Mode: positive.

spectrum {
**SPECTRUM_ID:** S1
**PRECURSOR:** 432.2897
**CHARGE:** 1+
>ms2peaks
322.1802	100 [C21H24NO2+ loss of C8H14]
362.2118	78 [C24H28NO2+ loss of C5H10]
414.2791	49 [C29H36NO+ loss of H2O]
279.1380	43 [C19H19O2+ loss of C10H19N]
404.2949	28 [C28H38NO+ loss of CO]
364.2635	16 [C25H34NO+ loss of C4H4O]
362.2486	15 [C25H32NO+ loss of C4H6O]
293.1538	15 [C20H21O2+ loss of C9H17N]
312.2325	11 [C21H30NO+ loss of C8H8O]
251.1431	11 [C18H19O+ loss of C11H19NO]
233.1325	9 [C18H17+ loss of C11H21NO2]
304.1698	9 [C21H22NO+ loss of C8H16O]
334.2168	6 [C23H28NO+ loss of C6H10O]
338.2477	6 [C23H32NO+ loss of C6H6O]
}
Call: Ion formula probably C29H38NO2+. Confidence 0.80. Retention time: 29.0 min.

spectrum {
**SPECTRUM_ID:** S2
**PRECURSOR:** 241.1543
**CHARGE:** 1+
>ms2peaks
199.1442	100 [C10H19N2O2+ loss of C2H2O]
181.1337	50 [C10H17N2O+ loss of C2H4O2]
140.1071	37
122.0964	33 [C8H12N+ loss of C4H9NO3]
112.0756	27 [C6H10NO+ loss of C6H11NO2]
182.1176	21 [C10H16NO2+ loss of C2H5NO]
223.1442	15 [C12H19N2O2+ loss of H2O]
164.1070	12 [C10H14NO+ loss of C2H7NO2]
130.0863	8 [C6H12NO2+ loss of C6H9NO]
123.0804	6 [C8H11O+ loss of C4H10N2O2]
139.1229	6 [C8H15N2+ loss of C4H6O3]
142.0863	5 [C7H12NO2+ loss of C5H9NO]
182.1617	4
111.0917	4
}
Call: Composition C12H21N2O3+; not identified further. Confidence 0.99. Retention time: 29.1 min.

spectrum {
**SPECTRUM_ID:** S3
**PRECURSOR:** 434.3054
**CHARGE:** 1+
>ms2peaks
416.2948	100 [C29H38NO+ loss of H2O]
324.1963	30 [C21H26NO2+ loss of C8H14]
364.2271	21 [C24H30NO2+ loss of C5H10]
406.3103	18 [C28H40NO+ loss of CO]
336.2324	13 [C23H30NO+ loss of C6H10O]
306.1853	6 [C21H24NO+ loss of C8H16O]
338.2478	6 [C23H32NO+ loss of C6H8O]
346.2162	5 [C24H28NO+ loss of C5H12O]
390.2788	5 [C27H36NO+ loss of C2H4O]
296.2013	5 [C20H26NO+ loss of C9H14O]
388.3005	4 [C28H38N+ loss of CH2O2]
364.2645	4 [C25H34NO+ loss of C4H6O]
220.1697	3
416.2555	3
}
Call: Composition C29H40NO2+; not identified further. Confidence 0.91. Retention time: 29.2 min.

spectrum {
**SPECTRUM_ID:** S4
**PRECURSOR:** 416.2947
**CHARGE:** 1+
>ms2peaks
346.2164	100 [C24H28NO+ loss of C5H10]
388.3001	81 [C28H38N+ loss of CO]
306.1853	52 [C21H24NO+ loss of C8H14]
398.2838	48 [C29H36N+ loss of H2O]
318.2212	42 [C23H28N+ loss of C6H10O]
286.2167	22 [C19H28NO+ loss of C10H10]
371.2732	20 [C28H35+ loss of CH3NO]
278.1902	17 [C20H24N+ loss of C9H14O]
260.2008	17 [C17H26NO+ loss of C12H12]
399.2677	16 [C29H35O+ loss of NH3]
220.1698	16 [C14H22NO+ loss of C15H16]
235.1479	15 [C18H19+ loss of C11H19NO]
237.1637	15 [C18H21+ loss of C11H17NO]
272.2010	13 [C18H26NO+ loss of C11H12]
}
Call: Ion formula probably C29H38NO+. Confidence 0.67. Retention time: 29.3 min.

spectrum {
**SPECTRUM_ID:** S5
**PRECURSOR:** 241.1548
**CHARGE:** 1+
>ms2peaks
199.1442	100 [C10H19N2O2+ loss of C2H2O]
181.1337	49 [C10H17N2O+ loss of C2H4O2]
140.1070	36
122.0964	30 [C8H12N+ loss of C4H9NO3]
112.0756	24 [C6H10NO+ loss of C6H11NO2]
182.1176	22 [C10H16NO2+ loss of C2H5NO]
223.1442	15 [C12H19N2O2+ loss of H2O]
164.1071	13 [C10H14NO+ loss of C2H7NO2]
130.0863	8 [C6H12NO2+ loss of C6H9NO]
139.1230	5 [C8H15N2+ loss of C4H6O3]
123.0804	5 [C8H11O+ loss of C4H10N2O2]
142.0863	4
182.1629	4
164.1517	3
}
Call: Composition C12H21N2O3+; not identified further. Confidence 0.99. Retention time: 29.2 min.

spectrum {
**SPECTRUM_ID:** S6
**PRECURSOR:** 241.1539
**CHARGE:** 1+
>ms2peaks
199.1441	100 [C10H19N2O2+ loss of C2H2O]
181.1336	48 [C10H17N2O+ loss of C2H4O2]
140.1070	36
122.0963	31 [C8H12N+ loss of C4H9NO3]
112.0755	25 [C6H10NO+ loss of C6H11NO2]
182.1175	21 [C10H16NO2+ loss of C2H5NO]
223.1440	15 [C12H19N2O2+ loss of H2O]
164.1070	12 [C10H14NO+ loss of C2H7NO2]
130.0863	6 [C6H12NO2+ loss of C6H9NO]
123.0803	6 [C8H11O+ loss of C4H10N2O2]
142.0864	5 [C7H12NO2+ loss of C5H9NO]
139.1230	5 [C8H15N2+ loss of C4H6O3]
182.1625	3
164.1517	3
}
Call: Composition C12H21N2O3+; not identified further. Confidence 0.99. Retention time: 29.1 min.

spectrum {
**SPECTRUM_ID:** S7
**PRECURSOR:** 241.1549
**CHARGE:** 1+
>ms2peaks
199.1435	100 [C10H19N2O2+ loss of C2H2O]
181.1330	57 [C10H17N2O+ loss of C2H4O2]
140.1066	43
122.0959	35 [C8H12N+ loss of C4H9NO3]
112.0752	30 [C6H10NO+ loss of C6H11NO2]
182.1170	24 [C10H16NO2+ loss of C2H5NO]
223.1433	18 [C12H19N2O2+ loss of H2O]
164.1065	14 [C10H14NO+ loss of C2H7NO2]
130.0859	8 [C6H12NO2+ loss of C6H9NO]
123.0800	7 [C8H11O+ loss of C4H10N2O2]
139.1227	7 [C8H15N2+ loss of C4H6O3]
142.0858	5 [C7H12NO2+ loss of C5H9NO]
182.1617	5
164.1508	4
}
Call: Likely formula C12H20N2O3 ([M+H]+, ion C12H21N2O3+). Confidence 0.84. Retention time: 29.3 min.

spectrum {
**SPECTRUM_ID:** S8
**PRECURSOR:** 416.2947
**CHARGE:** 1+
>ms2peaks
346.2161	100 [C24H28NO+ loss of C5H10]
388.2997	81 [C28H38N+ loss of CO]
306.1851	57 [C21H24NO+ loss of C8H14]
398.2834	49 [C29H36N+ loss of H2O]
318.2210	43 [C23H28N+ loss of C6H10O]
286.2164	23 [C19H28NO+ loss of C10H10]
260.2005	18 [C17H26NO+ loss of C12H12]
220.1692	18 [C14H22NO+ loss of C15H16]
371.2725	17 [C28H35+ loss of CH3NO]
237.1633	17 [C18H21+ loss of C11H17NO]
399.2669	16 [C29H35O+ loss of NH3]
235.1476	16 [C18H19+ loss of C11H19NO]
278.1897	15 [C20H24N+ loss of C9H14O]
261.1632	15 [C20H21+ loss of C9H17NO]
}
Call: Ion formula probably C29H38NO+. Confidence 0.67. May be an in-source fragment of S3. Retention time: 29.2 min.

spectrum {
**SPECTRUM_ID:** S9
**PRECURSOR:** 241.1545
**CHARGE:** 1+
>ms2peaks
199.1441	100 [C10H19N2O2+ loss of C2H2O]
181.1337	47 [C10H17N2O+ loss of C2H4O2]
140.1070	36
122.0964	30 [C8H12N+ loss of C4H9NO3]
112.0756	24 [C6H10NO+ loss of C6H11NO2]
182.1176	21 [C10H16NO2+ loss of C2H5NO]
223.1441	14 [C12H19N2O2+ loss of H2O]
164.1071	12 [C10H14NO+ loss of C2H7NO2]
130.0863	7 [C6H12NO2+ loss of C6H9NO]
139.1231	5 [C8H15N2+ loss of C4H6O3]
123.0803	5 [C8H11O+ loss of C4H10N2O2]
142.0862	5 [C7H12NO2+ loss of C5H9NO]
182.1625	3
111.0916	3
}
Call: Composition C12H21N2O3+; not identified further. Confidence 0.99. Retention time: 29.2 min.

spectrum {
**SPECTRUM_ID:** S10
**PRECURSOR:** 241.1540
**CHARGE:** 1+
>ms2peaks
199.1439	100 [C10H19N2O2+ loss of C2H2O]
181.1334	49 [C10H17N2O+ loss of C2H4O2]
140.1069	35
122.0962	29 [C8H12N+ loss of C4H9NO3]
112.0754	28 [C6H10NO+ loss of C6H11NO2]
182.1173	21 [C10H16NO2+ loss of C2H5NO]
223.1438	15 [C12H19N2O2+ loss of H2O]
164.1069	13 [C10H14NO+ loss of C2H7NO2]
130.0861	6 [C6H12NO2+ loss of C6H9NO]
123.0803	6 [C8H11O+ loss of C4H10N2O2]
139.1228	6 [C8H15N2+ loss of C4H6O3]
142.0860	5 [C7H12NO2+ loss of C5H9NO]
182.1620	4
111.0915	3
}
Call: Composition C12H21N2O3+; not identified further. Confidence 0.99. Retention time: 29.2 min.

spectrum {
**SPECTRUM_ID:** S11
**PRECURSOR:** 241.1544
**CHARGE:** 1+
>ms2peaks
199.1441	100 [C10H19N2O2+ loss of C2H2O]
181.1336	46 [C10H17N2O+ loss of C2H4O2]
140.1070	34
122.0963	29 [C8H12N+ loss of C4H9NO3]
112.0756	23 [C6H10NO+ loss of C6H11NO2]
182.1176	22 [C10H16NO2+ loss of C2H5NO]
223.1443	13 [C12H19N2O2+ loss of H2O]
164.1071	13 [C10H14NO+ loss of C2H7NO2]
139.1232	6 [C8H15N2+ loss of C4H6O3]
130.0863	6 [C6H12NO2+ loss of C6H9NO]
142.0862	5 [C7H12NO2+ loss of C5H9NO]
182.1627	4
123.0804	4
164.1513	4
}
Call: Composition C12H21N2O3+; not identified further. Confidence 0.99. Retention time: 29.1 min.

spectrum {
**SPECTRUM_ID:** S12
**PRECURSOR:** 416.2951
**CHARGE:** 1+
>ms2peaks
346.2169	100 [C24H28NO+ loss of C5H10]
388.3006	79 [C28H38N+ loss of CO]
306.1858	53 [C21H24NO+ loss of C8H14]
398.2844	50 [C29H36N+ loss of H2O]
318.2217	45 [C23H28N+ loss of C6H10O]
286.2170	20 [C19H28NO+ loss of C10H10]
220.1697	19 [C14H22NO+ loss of C15H16]
371.2734	18 [C28H35+ loss of CH3NO]
235.1483	16 [C18H19+ loss of C11H19NO]
278.1906	16 [C20H24N+ loss of C9H14O]
237.1642	15 [C18H21+ loss of C11H17NO]
399.2682	15 [C29H35O+ loss of NH3]
260.2013	15 [C17H26NO+ loss of C12H12]
261.1639	14 [C20H21+ loss of C9H17NO]
}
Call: Ion formula probably C29H38NO+. Confidence 0.67. Retention time: 29.3 min.

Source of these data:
Source: Actinomycetes
Study design: Actinomycete strains were extracted with different solvents and profiled by LC-MS/MS to mine peptides and other novel compounds. The design compares extracts of several strains and extraction fractions.
Extract: dichloromethane/methanol
Dataset: T ISH SEVEN STRAIN MODELLING
Accession: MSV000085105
